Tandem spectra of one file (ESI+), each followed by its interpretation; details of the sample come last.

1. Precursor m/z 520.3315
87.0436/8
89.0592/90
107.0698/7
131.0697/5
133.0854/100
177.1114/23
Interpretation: [M+NH4]+, C22H46O12, OCCOCCOCCOCCOCCOCCOCCOCCOCCOCCOCCO, undecaethylene glycol [level 2]. Retention 229 s.
Annotated peaks: 87.0436 C4H7O2+ | 89.0592 C4H9O2+ (*CCOCCO) | 131.0697 C6H11O3+ | 133.0854 C6H13O3+ (*CCOCCOCCO) | 177.1114 C8H17O4+ (*CCOCCOCCOCCO)

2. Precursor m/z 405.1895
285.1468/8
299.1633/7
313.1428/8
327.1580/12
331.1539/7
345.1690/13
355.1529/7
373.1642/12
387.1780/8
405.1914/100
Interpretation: Ion formula C22H29O7+; adduct and structure open. (p = 0.99). Retention 467 s.
Annotated peaks: 285.1468 C18H21O3+ | 299.1633 C19H23O3+ | 313.1428 C19H21O4+ loss of C3H8O3 | 327.1580 C20H23O4+ loss of C2H6O3 | 331.1539 C19H23O5+ loss of C3H6O2 | 345.1690 C20H25O5+ loss of C2H4O2 | 355.1529 C21H23O5+ loss of CH6O2 | 373.1642 C21H25O6+ loss of CH4O | 387.1780 C22H27O6+ loss of H2O | 405.1914 precursor

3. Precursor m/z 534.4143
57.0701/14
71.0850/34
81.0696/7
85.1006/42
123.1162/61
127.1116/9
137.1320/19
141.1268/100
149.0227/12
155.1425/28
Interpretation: Tentative composition C32H56NO5+. (p = 0.65). Retention 681 s.
Annotated peaks: 57.0701 C4H9+ | 71.0850 C5H11+ | 81.0696 C6H9+ | 85.1006 C6H13+ | 123.1162 C9H15+ | 127.1116 C8H15O+ | 137.1320 C10H17+ | 141.1268 C9H17O+ | 149.0227 C8H5O3+ | 155.1425 C10H19O+

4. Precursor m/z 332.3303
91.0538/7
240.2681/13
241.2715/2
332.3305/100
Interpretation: Benzyl-dimethyl-tetradecylammonium, CCCCCCCCCCCCCC[N+](C)(C)Cc1ccccc1 or a close isomer (C23H42N, [M]+). Class: Benzene and substituted derivatives. (p = 0.97). Retention 558 s.
Annotated peaks: 91.0538 C7H7+ | 240.2681 C16H34N+ loss of C7H8 | 332.3305 precursor
Ranked candidates for C23H42N [M]+: 97% Benzyl-dimethyl-tetradecylammonium, CCCCCCCCCCCCCC[N+](C)(C)Cc1ccccc1 | 3% other

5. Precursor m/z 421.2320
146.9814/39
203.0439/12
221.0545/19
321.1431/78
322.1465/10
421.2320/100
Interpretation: Ion C18H39NaO7P+, likely [M+Na]+ of C18H39O7P; structure open. (p = 1.00). Retention 577 s.
Annotated peaks: 146.9814 C2H5NaO4P+ | 203.0439 C6H13NaO4P+ | 221.0545 C6H15NaO5P+ | 321.1431 C12H27NaO6P+ | 421.2320 precursor
Ranked candidates for C18H39O7P [M+Na]+: 17% Tri(butoxyethyl)phosphate, CCCCOCCOP(=O)(OCCOCCCC)OCCOCCCC | 83% other

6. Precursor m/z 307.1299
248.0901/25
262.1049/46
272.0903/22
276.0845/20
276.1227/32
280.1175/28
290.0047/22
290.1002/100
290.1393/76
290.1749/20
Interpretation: Ion formula C15H19N2O5+; adduct and structure open. (p = 0.90). Retention 147 s.
Annotated peaks: 248.0901 C13H14NO4+ loss of C2H5NO | 272.0903 C15H14NO4+ loss of H2O + NH3 | 276.0845 C14H14NO5+ loss of CH5N | 280.1175 C14H18NO5+ loss of HCN | 290.1002 C15H16NO5+ loss of NH3

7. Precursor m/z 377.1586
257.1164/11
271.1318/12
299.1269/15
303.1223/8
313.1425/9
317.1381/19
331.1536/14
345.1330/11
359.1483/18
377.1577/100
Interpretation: Ion formula C20H25O7+; adduct and structure open. (p = 0.99). Retention 364 s.
Annotated peaks: 257.1164 C16H17O3+ | 271.1318 C17H19O3+ | 299.1269 C18H19O4+ loss of C2H6O3 | 303.1223 C17H19O5+ loss of C3H6O2 | 313.1425 C19H21O4+ loss of CH2O2 + H2O | 317.1381 C18H21O5+ loss of C2H4O2 | 331.1536 C19H23O5+ loss of CH2O2 | 345.1330 C19H21O6+ loss of CH4O | 359.1483 C20H23O6+ loss of H2O | 377.1577 precursor

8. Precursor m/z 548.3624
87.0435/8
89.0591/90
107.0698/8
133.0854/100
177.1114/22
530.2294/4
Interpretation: Ion C24H54NO12+, likely [M+NH4]+ of C24H50O12; structure open. Class: Organooxygen compounds. (p = 0.95). Retention 220 s.
Annotated peaks: 87.0435 C4H7O2+ | 89.0591 C4H9O2+ | 107.0698 C4H11O3+ | 133.0854 C6H13O3+ | 177.1114 C8H17O4+
Ranked candidates for C24H50O12 [M+NH4]+: 13% CCOCCOCCOCCOCCOCCOCCOCCOCCOCCOCCOCCO (in silico) | 87% other

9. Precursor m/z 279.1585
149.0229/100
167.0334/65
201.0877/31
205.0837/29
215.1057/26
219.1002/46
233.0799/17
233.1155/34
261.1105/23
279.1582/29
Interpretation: Ion formula C16H23O4+; adduct and structure open. Class: Benzene and substituted derivatives. (p = 0.97). Retention 4 s.
Annotated peaks: 149.0229 C8H5O3+ | 167.0334 C8H7O4+ | 215.1057 C14H15O2+ loss of C2H8O2 | 219.1002 C13H15O3+ loss of C3H8O | 233.1155 C14H17O3+ loss of C2H6O | 279.1582 precursor

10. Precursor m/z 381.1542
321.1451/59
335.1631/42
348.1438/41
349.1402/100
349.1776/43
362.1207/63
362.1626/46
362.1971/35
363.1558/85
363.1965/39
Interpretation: Unassigned. Retention 249 s.

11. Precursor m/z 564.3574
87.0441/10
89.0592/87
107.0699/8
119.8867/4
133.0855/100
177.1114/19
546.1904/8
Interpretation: C24H50O13, seen as [M+NH4]+; assigned to dodecaethylene glycol, OCCOCCOCCOCCOCCOCCOCCOCCOCCOCCOCCOCCO. (p = 0.96). Retention 229 s.
Annotated peaks: 87.0441 C4H7O2+ | 89.0592 C4H9O2+ (*CCOCCO) | 107.0699 C4H11O3+ (*OCCOCCO) | 133.0855 C6H13O3+ (*CCOCCOCCO) | 177.1114 C8H17O4+ (*CCOCCOCCOCCO)
Ranked candidates for C24H50O13 [M+NH4]+: 96% dodecaethylene glycol, OCCOCCOCCOCCOCCOCCOCCOCCOCCOCCOCCOCCO | 4% other

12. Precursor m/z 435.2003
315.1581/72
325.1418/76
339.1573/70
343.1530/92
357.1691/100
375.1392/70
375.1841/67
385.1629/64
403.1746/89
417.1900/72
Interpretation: Ion C23H31O8+, likely [M+H]+ of C23H30O8; structure open. (p = 0.90). Retention 434 s.
Annotated peaks: 315.1581 C19H23O4+ | 325.1418 C20H21O4+ | 339.1573 C21H23O4+ loss of C2H8O4 | 343.1530 C20H23O5+ loss of C3H8O3 | 357.1691 C21H25O5+ loss of C2H6O3 | 385.1629 C22H25O6+ loss of CH6O2 | 403.1746 C22H27O7+ loss of CH4O | 417.1900 C23H29O7+ loss of H2O

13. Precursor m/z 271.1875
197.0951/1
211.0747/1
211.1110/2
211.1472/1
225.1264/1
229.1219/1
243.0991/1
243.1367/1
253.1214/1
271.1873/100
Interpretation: Unassigned. Retention 433 s.

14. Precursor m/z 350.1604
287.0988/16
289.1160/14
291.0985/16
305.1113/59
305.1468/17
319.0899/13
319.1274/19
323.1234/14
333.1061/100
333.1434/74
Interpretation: Not annotated. Retention 112 s.

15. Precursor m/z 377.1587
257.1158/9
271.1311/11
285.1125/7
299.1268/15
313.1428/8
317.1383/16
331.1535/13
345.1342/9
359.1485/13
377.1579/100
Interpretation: Ion formula C20H25O7+; adduct and structure open. (p = 0.99). Retention 359 s.
Annotated peaks: 257.1158 C16H17O3+ | 271.1311 C17H19O3+ | 299.1268 C18H19O4+ loss of C2H6O3 | 313.1428 C19H21O4+ loss of CH2O2 + H2O | 317.1383 C18H21O5+ loss of C2H4O2 | 331.1535 C19H23O5+ loss of CH2O2 | 359.1485 C20H23O6+ loss of H2O | 377.1579 precursor

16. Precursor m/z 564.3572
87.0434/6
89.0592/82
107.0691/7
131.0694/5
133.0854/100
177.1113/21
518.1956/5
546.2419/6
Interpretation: Tentative: dodecaethylene glycol (C24H50O13, [M+NH4]+), OCCOCCOCCOCCOCCOCCOCCOCCOCCOCCOCCOCCO, or a close isomer. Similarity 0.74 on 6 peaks. Retention 227 s.
Annotated peaks: 87.0434 C4H7O2+ | 89.0592 C4H9O2+ | 131.0694 C6H11O3+ | 133.0854 C6H13O3+ | 177.1113 C8H17O4+

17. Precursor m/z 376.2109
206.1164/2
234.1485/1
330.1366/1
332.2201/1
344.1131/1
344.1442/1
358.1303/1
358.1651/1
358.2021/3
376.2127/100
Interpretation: Not annotated. Retention 266 s.

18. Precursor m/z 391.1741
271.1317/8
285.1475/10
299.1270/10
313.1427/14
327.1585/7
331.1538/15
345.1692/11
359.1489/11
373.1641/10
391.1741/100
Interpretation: Ion C21H27O7+, likely [M+H]+ of C21H26O7; structure open. (p = 0.92). Retention 409 s.
Annotated peaks: 271.1317 C17H19O3+ | 285.1475 C18H21O3+ | 299.1270 C18H19O4+ loss of C3H8O3 | 313.1427 C19H21O4+ loss of C2H6O3 | 327.1585 C20H23O4+ loss of CH2O2 + H2O | 331.1538 C19H23O5+ loss of C2H4O2 | 345.1692 C20H25O5+ loss of CH2O2 | 359.1489 C20H23O6+ loss of CH4O | 373.1641 C21H25O6+ loss of H2O | 391.1741 precursor

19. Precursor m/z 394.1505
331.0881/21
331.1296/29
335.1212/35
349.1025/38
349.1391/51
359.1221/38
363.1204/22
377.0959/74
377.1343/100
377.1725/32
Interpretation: Unassigned. Retention 96 s.

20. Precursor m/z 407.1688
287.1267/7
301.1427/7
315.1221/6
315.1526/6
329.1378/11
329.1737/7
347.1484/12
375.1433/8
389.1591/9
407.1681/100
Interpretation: Ion C21H27O8+, likely [M+H]+ of C21H26O8; structure open. (p = 0.86). Retention 399 s.
Annotated peaks: 287.1267 C17H19O4+ | 301.1427 C18H21O4+ | 315.1221 C18H19O5+ loss of C3H8O3 | 329.1378 C19H21O5+ loss of C2H6O3 | 329.1737 C20H25O4+ loss of CH2O4 | 347.1484 C19H23O6+ loss of C2H4O2 | 375.1433 C20H23O7+ loss of CH4O | 389.1591 C21H25O7+ loss of H2O | 407.1681 precursor

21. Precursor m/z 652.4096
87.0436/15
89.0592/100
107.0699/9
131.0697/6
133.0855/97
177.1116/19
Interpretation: Tentative: HO-PEG14-OH (C28H58O15, [M+NH4]+), C(COCCOCCO)OCCOCCOCCOCCOCCOCCOCCOCCOCCOCCOCCO, or a close isomer. Retention 246 s.
Annotated peaks: 87.0436 C4H7O2+ | 89.0592 C4H9O2+ | 131.0697 C6H11O3+ | 133.0855 C6H13O3+ | 177.1116 C8H17O4+

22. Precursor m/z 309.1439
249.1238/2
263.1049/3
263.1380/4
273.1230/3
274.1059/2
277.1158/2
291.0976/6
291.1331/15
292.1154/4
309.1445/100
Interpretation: Ion formula C15H21N2O5+; adduct and structure open. (p = 1.00). Retention 133 s.
Annotated peaks: 263.1380 C14H19N2O3+ loss of CH2O2 | 273.1230 C15H17N2O3+ loss of 2 H2O | 274.1059 C15H16NO4+ loss of H2O + NH3 | 291.1331 C15H19N2O4+ loss of H2O | 309.1445 precursor

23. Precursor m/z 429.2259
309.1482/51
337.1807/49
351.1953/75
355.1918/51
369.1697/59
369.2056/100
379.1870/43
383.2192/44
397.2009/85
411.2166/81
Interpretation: Ion formula C25H33O6+; adduct and structure open. (p = 0.99). Retention 537 s.
Annotated peaks: 309.1482 C20H21O3+ | 351.1953 C23H27O3+ loss of C2H6O3 | 369.2056 C23H29O4+ loss of C2H4O2 | 383.2192 C24H31O4+ loss of CH2O2 | 397.2009 C24H29O5+ loss of CH4O | 411.2166 C25H31O5+ loss of H2O

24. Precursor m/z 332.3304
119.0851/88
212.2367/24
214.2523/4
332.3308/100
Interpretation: Ion formula C23H42N+; adduct and structure open. (p = 1.00). Retention 551 s.
Annotated peaks: 119.0851 C9H11+ | 212.2367 C14H30N+ | 214.2523 C14H32N+ | 332.3308 precursor

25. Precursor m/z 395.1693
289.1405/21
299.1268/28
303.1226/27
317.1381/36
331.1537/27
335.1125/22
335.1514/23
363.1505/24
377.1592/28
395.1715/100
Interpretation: Ion C20H27O8+, likely [M+H]+ of C20H26O8; structure open. (p = 0.96). Retention 316 s.
Annotated peaks: 299.1268 C18H19O4+ loss of C2H8O4 | 303.1226 C17H19O5+ loss of C3H8O3 | 317.1381 C18H21O5+ loss of C2H6O3 | 331.1537 C19H23O5+ loss of CH2O2 + H2O | 335.1125 C17H19O7+ loss of C3H8O | 377.1592 C20H25O7+ loss of H2O | 395.1715 precursor

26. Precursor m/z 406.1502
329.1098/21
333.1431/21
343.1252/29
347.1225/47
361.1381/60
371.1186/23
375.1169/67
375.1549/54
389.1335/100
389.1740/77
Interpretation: Not annotated. Retention 187 s.

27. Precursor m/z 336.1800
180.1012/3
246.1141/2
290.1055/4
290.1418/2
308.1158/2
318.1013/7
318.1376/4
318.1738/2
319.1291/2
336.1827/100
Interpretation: Unassigned. Retention 87 s.

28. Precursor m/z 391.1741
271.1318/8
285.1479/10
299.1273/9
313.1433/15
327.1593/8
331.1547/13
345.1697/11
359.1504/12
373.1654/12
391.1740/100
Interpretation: Ion C21H27O7+, likely [M+H]+ of C21H26O7; structure open. (p = 0.94). Retention 381 s.
Annotated peaks: 271.1318 C17H19O3+ | 285.1479 C18H21O3+ | 299.1273 C18H19O4+ loss of C3H8O3 | 313.1433 C19H21O4+ loss of C2H6O3 | 391.1740 precursor

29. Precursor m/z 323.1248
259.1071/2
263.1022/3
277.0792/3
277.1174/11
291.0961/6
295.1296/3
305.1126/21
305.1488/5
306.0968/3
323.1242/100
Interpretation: Ion formula C15H19N2O6+; adduct and structure open. (p = 1.00). Retention 76 s.
Annotated peaks: 259.1071 C14H15N2O3+ loss of CH2O2 + H2O | 263.1022 C13H15N2O4+ loss of C2H4O2 | 277.1174 C14H17N2O4+ loss of CH2O2 | 291.0961 C14H15N2O5+ loss of CH4O | 305.1126 C15H17N2O5+ loss of H2O | 306.0968 C15H16NO6+ loss of NH3 | 323.1242 precursor

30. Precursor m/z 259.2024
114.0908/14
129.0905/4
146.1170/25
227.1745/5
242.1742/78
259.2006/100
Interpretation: Ion C13H27N2O3+, likely [M+H]+ of C13H26N2O3; structure open. (p = 1.00). Retention 182 s.
Annotated peaks: 114.0908 C6H12NO+ | 129.0905 C7H13O2+ | 146.1170 C7H16NO2+ | 227.1745 C12H23N2O2+ loss of CH4O | 242.1742 C13H24NO3+ loss of NH3 | 259.2006 precursor
Ranked candidates for C13H26N2O3 [M+H]+: 21% methyl 6-(6-aminohexanoylamino)hexanoate, COC(=O)CCCCCNC(=O)CCCCCN (in silico) | 79% other

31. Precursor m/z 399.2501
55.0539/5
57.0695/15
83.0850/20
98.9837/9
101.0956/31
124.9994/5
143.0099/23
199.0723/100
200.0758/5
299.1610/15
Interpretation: Tri(butoxyethyl)phosphate, C18H39O7P, [M+H]+, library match (level 2). SMILES C(COP(=O)(OCCOCCCC)OCCOCCCC)OCCCC. Retention 577 s.
Annotated peaks: 57.0695 C4H9+ | 83.0850 C6H11+ | 98.9837 H4O4P+ | 101.0956 C6H13O+ | 124.9994 C2H6O4P+ | 143.0099 C2H8O5P+ | 199.0723 C6H16O5P+ | 299.1610 C12H28O6P+

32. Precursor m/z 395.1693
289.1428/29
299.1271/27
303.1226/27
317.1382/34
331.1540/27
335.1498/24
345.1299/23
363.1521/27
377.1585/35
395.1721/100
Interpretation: Ion C20H27O8+, likely [M+H]+ of C20H26O8; structure open. (p = 0.97). Retention 324 s.
Annotated peaks: 289.1428 C17H21O4+ | 299.1271 C18H19O4+ loss of C2H8O4 | 303.1226 C17H19O5+ loss of C3H8O3 | 317.1382 C18H21O5+ loss of C2H6O3 | 377.1585 C20H25O7+ loss of H2O | 395.1721 precursor

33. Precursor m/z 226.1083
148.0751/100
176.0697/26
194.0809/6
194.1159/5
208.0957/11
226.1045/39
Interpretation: Ion C11H16NO4+, likely [M+H]+ of C11H15NO4; structure open. (p = 0.98). Retention 67 s.
Annotated peaks: 148.0751 C9H10NO+ loss of C2H6O3 | 176.0697 C10H10NO2+ loss of CH6O2 | 194.0809 C10H12NO3+ loss of CH4O | 208.0957 C11H14NO3+ loss of H2O | 226.1045 precursor

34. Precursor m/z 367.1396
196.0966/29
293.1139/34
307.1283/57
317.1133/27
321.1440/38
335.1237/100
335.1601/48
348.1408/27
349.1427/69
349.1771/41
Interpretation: No confident match or formula. Retention 237 s.

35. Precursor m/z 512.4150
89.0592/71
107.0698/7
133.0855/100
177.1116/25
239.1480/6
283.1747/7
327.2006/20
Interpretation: Ion C26H58NO8+, likely [M+NH4]+ of C26H54O8; structure open. Class: Organooxygen compounds. (p = 0.95). Retention 606 s.
Annotated peaks: 89.0592 C4H9O2+ | 107.0698 C4H11O3+ | 133.0855 C6H13O3+ | 177.1116 C8H17O4+ | 239.1480 C10H23O6+ | 283.1747 C12H27O7+ | 327.2006 C14H31O8+
Ranked candidates for C26H54O8 [M+NH4]+: 30% Dodecylheptaglycol, CCCCCCCCCCCCOCCOCCOCCOCCOCCOCCOCCO | 5% CCCCCCCCCCC(C)OCCOCCOCCOCCOCCOCCOCCO (in silico) | 65% other

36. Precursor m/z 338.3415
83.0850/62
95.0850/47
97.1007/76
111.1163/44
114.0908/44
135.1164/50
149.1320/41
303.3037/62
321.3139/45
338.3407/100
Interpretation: C22H43NO, seen as [M+H]+: FA 22:1 amide. Double-bond position and branching are not determined. Retention 663 s.
Annotated peaks: 83.0850 C6H11+ | 95.0850 C7H11+ | 97.1007 C7H13+ | 111.1163 C8H15+ | 114.0908 C6H12NO+ | 135.1164 C10H15+ | 149.1320 C11H17+ | 303.3037 C22H39+ loss of H2O + NH3 | 321.3139 C22H41O+ loss of NH3 | 338.3407 precursor

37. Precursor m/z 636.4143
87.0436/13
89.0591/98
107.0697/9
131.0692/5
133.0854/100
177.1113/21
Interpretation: Ion C28H62NO14+, likely [M+NH4]+ of C28H58O14; structure open. (p = 0.93). Retention 241 s.
Annotated peaks: 87.0436 C4H7O2+ | 89.0591 C4H9O2+ | 107.0697 C4H11O3+ | 131.0692 C6H11O3+ | 133.0854 C6H13O3+ | 177.1113 C8H17O4+
Ranked candidates for C28H58O14 [M+NH4]+: 19% CCOCCOCCOCCOCCOCCOCCOCCOCCOCCOCCOCCOCCOCCO | 13% OCCOCCOCCOCCOCCOCCOCCCCOCCOCCOCCOCCOCCOCCO (in silico) | 68% other

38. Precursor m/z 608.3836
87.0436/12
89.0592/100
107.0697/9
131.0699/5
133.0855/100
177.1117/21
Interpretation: Level 3: C26H54O14 | [M+NH4]+ | HO-PEG13-OH or isomer | OCCOCCOCCOCCOCCOCCOCCOCCOCCOCCOCCOCCOCCO. Retention 236 s.
Annotated peaks: 87.0436 C4H7O2+ | 89.0592 C4H9O2+ | 133.0855 C6H13O3+ | 177.1117 C8H17O4+

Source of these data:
Source given for the study: environmental samples
Acquired on: Q Exactive
Study design: Deep (>500 m) Pacific Ocean seawater samples from several sites were analysed for refractory dissolved organic matter by untargeted mass spectrometry. The design is descriptive across sampling sites, with blanks and standards as controls.
Material: deep seawater dissolved organic matter
Setting: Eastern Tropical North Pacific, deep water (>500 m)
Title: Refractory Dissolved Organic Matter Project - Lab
Keywords: dissolved organic matter
Repository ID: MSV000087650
